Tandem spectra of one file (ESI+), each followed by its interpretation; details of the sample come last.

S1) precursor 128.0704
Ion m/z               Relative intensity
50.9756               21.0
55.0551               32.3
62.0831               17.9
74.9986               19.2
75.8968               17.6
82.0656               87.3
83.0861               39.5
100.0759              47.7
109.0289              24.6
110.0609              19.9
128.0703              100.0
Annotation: Composition C6H10NO2+; not identified further. It comes off at 25.7 min. CE 30.
Annotated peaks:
55.0551 = C4H7+ (loss of C2H3NO2)
82.0656 = C5H8N+ (loss of CH2O2)
100.0759 = C5H10NO+ (loss of CO)
110.0609 = C6H8NO+ (loss of H2O)
128.0703 = C6H10NO2+ (precursor)

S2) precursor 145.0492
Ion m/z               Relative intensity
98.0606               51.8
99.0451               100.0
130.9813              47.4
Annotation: Composition C6H9O4+; not identified further. It comes off at 25.7 min. CE 30.
Annotated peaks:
99.0451 = C5H7O2+ (loss of CH2O2)

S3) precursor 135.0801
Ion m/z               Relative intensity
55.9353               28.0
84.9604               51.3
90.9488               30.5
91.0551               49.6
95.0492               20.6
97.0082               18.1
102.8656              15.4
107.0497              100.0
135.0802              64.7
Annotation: Composition C9H11O+; not identified further. It comes off at 25.8 min. CE 30.
Annotated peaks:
91.0551 = C7H7+ (loss of C2H4O)
95.0492 = C6H7O+ (loss of C3H4)
107.0497 = C7H7O+ (loss of C2H4)
135.0802 = C9H11O+ (precursor)

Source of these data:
Sample origin: Homo sapiens
Instrument: Agilent 6545 QTOF
Preparation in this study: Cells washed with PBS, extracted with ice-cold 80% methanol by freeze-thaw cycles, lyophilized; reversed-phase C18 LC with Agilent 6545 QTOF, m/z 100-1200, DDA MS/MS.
Strain: MDA-MB-231
Material: breast cancer cells
Genotype: KDM2B knockdown (shKDM2B)
Extract: 80% methanol
This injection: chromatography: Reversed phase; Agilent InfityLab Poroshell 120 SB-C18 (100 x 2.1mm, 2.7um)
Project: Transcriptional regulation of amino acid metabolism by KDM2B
